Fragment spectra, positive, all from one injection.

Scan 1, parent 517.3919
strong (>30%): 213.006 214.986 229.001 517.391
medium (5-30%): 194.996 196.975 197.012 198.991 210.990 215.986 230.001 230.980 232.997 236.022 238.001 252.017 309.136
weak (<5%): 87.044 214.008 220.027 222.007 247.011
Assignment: No annotation. Elutes at 286 s.

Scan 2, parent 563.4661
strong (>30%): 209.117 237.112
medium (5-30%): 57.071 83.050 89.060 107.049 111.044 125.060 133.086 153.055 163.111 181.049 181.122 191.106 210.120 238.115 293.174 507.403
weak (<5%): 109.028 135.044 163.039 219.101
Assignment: C35H63O5+; most likely C35H62O5 as [M+H]+. No structure assigned. Estimated probability 0.93. Elutes at 273 s.
Assigned peaks: 57.071 C4H9+; 83.050 C5H7O+; 107.049 C7H7O+; 111.044 C6H7O2+; 125.060 C7H9O2+; 153.055 C8H9O3+; 163.111 C11H15O+; 181.049 C9H9O4+; 181.122 C11H17O2+; 191.106 C12H15O2+; 209.117 C12H17O3+; 237.112 C13H17O4+; 293.174 C17H25O4+

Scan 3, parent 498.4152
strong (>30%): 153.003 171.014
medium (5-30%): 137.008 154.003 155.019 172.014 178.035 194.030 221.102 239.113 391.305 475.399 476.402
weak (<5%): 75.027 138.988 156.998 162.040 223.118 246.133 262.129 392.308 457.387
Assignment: Unknown. Elutes at 262 s.

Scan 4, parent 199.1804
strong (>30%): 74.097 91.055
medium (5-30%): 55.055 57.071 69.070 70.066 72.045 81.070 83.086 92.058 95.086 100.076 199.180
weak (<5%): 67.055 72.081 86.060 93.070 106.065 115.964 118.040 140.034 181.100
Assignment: The ion is C11H23N2O+. This ion alone may not settle the call. Estimated probability 0.91. Elutes at 233 s.
Assigned peaks: 55.055 C4H7+; 57.071 C4H9+; 67.055 C5H7+; 69.070 C5H9+; 70.066 C4H8N+; 72.045 C3H6NO+; 74.097 C4H12N+; 81.070 C6H9+; 83.086 C6H11+; 91.055 C7H7+; 95.086 C7H11+; 100.076 C5H10NO+ loss of C6H13N; 199.180 precursor

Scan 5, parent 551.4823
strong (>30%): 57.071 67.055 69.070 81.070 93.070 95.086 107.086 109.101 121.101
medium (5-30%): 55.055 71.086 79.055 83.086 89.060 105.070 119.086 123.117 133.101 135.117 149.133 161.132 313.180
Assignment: Precursor ion composition C38H63O2+; no structure assigned. Elutes at 247 s.
Assigned peaks: 55.055 C4H7+; 57.071 C4H9+; 67.055 C5H7+; 69.070 C5H9+; 71.086 C5H11+; 79.055 C6H7+; 81.070 C6H9+; 83.086 C6H11+; 93.070 C7H9+; 95.086 C7H11+; 105.070 C8H9+; 107.086 C8H11+; 109.101 C8H13+; 119.086 C9H11+; 121.101 C9H13+; 123.117 C9H15+; 133.101 C10H13+; 135.117 C10H15+; 149.133 C11H17+; 161.132 C12H17+

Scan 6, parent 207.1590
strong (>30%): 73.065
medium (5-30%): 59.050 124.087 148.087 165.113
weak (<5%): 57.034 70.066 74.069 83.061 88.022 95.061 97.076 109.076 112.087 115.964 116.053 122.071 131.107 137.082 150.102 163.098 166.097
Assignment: C10H23O4+; most likely C10H22O4 as [M+H]+. No structure assigned. Likely class: Organooxygen compounds. Estimated probability 0.94. Elutes at 268 s.
Assigned peaks: 57.034 C3H5O+; 59.050 C3H7O+; 73.065 C4H9O+; 131.107 C7H15O2+ loss of C3H8O2
Ranked candidates for C10H22O4 [M+H]+: COCC(C)OCC(C)OCC(C)O: 0.19; 2-[2-(2-methoxypropoxy)propoxy]propan-1-ol, COC(C)COC(C)COC(C)CO: 0.06; 3-[3-(3-methoxypropoxy)propoxy]propan-1-ol, COCCCOCCCOCCCO: 0.05; not listed: 0.70

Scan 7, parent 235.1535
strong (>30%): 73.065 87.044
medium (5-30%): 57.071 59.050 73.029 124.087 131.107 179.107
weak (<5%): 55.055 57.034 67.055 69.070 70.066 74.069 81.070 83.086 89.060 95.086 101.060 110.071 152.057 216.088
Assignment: The ion is C11H23O5+. Estimated probability 1.00. Elutes at 227 s.
Assigned peaks: 55.055 C4H7+; 57.071 C4H9+; 59.050 C3H7O+; 73.029 C3H5O2+; 73.065 C4H9O+; 87.044 C4H7O2+; 89.060 C4H9O2+; 95.086 C7H11+; 101.060 C5H9O2+; 131.107 C7H15O2+

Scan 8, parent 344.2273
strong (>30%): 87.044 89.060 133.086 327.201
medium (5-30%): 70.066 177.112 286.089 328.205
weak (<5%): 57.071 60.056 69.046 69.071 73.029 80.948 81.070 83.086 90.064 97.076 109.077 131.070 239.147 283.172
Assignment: [M+NH4]+ of C14H30O8: heptaethylene glycol, OCCOCCOCCOCCOCCOCCOCCO, or an isomer much like it. Likely class: Organooxygen compounds. Estimated probability 0.94. Elutes at 294 s.
Assigned peaks: 81.070 C6H9+; 87.044 C4H7O2+; 89.060 C4H9O2+; 133.086 C6H13O3+; 177.112 C8H17O4+; 327.201 C14H31O8+ loss of NH3
Ranked candidates for C14H30O8 [M+NH4]+: heptaethylene glycol, OCCOCCOCCOCCOCCOCCOCCO: 0.46; not listed: 0.54

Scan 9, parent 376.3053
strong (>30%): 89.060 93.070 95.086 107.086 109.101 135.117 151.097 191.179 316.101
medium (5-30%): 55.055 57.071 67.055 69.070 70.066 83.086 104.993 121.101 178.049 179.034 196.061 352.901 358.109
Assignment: The ion is C20H42NO5+. Estimated probability 0.97. Elutes at 309 s.
Assigned peaks: 55.055 C4H7+; 57.071 C4H9+; 67.055 C5H7+; 69.070 C5H9+; 83.086 C6H11+; 93.070 C7H9+; 95.086 C7H11+; 107.086 C8H11+; 109.101 C8H13+; 121.101 C9H13+; 135.117 C10H15+; 151.097 C6H15O4+; 191.179 C14H23+

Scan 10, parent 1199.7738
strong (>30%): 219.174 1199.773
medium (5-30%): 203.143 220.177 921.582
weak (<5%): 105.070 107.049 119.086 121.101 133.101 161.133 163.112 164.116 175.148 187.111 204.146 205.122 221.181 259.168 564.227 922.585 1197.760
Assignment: [M+Na]+ of C73H108O12: Antioxidant 1010, CC(C)(C)c1cc(CCC(=O)OCC(COC(=O)CCc2cc(C(C)(C)C)c(O)c(C(C)(C)C)c2)(COC(=O)CCc2cc(C(C)(C)C)c(O)c(C(C)(C)C)c2)COC(=O)CCc2cc(C(C)(C)C)c(O)c(C(C)(C)C)c2)cc(C(C)(C)C)c1O. Estimated probability 0.94. Elutes at 261 s.
Assigned peaks: 163.112 C11H15O+; 203.143 C14H19O+; 219.174 C15H23O+ from *Cc1cc(C(C)(C)C)c(O)c(C(C)(C)C)c1; 1199.773 precursor
Ranked candidates for C73H108O12 [M+Na]+: Antioxidant 1010, CC(C)(C)c1cc(CCC(=O)OCC(COC(=O)CCc2cc(C(C)(C)C)c(O)c(C(C)(C)C)c2)(COC(=O)CCc2cc(C(C)(C)C)c(O)c(C(C)(C)C)c2)COC(=O)CCc2cc(C(C)(C)C)c(O)c(C(C)(C)C)c2)cc(C(C)(C)C)c1O: 0.94; not listed: 0.06

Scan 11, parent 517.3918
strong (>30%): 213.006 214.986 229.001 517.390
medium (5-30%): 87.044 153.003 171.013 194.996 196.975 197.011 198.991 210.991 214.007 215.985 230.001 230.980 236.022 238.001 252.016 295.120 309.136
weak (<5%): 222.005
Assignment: No confident match or formula. Elutes at 275 s.

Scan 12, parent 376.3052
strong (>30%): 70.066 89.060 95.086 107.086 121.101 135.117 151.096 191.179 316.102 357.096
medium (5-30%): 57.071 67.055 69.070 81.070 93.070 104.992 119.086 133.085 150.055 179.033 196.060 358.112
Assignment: The ion is C20H42NO5+. Estimated probability 0.97. Elutes at 284 s.
Assigned peaks: 57.071 C4H9+; 67.055 C5H7+; 69.070 C5H9+; 81.070 C6H9+; 93.070 C7H9+; 95.086 C7H11+; 107.086 C8H11+; 119.086 C9H11+; 121.101 C9H13+; 135.117 C10H15+; 151.096 C6H15O4+; 191.179 C14H23+

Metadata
Mass spectrometer: Q Exactive
Study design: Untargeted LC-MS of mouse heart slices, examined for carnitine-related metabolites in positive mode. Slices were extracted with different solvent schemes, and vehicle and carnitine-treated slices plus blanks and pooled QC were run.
Method: C8 column, positive mode, Q Exactive
Run type: blank
Project: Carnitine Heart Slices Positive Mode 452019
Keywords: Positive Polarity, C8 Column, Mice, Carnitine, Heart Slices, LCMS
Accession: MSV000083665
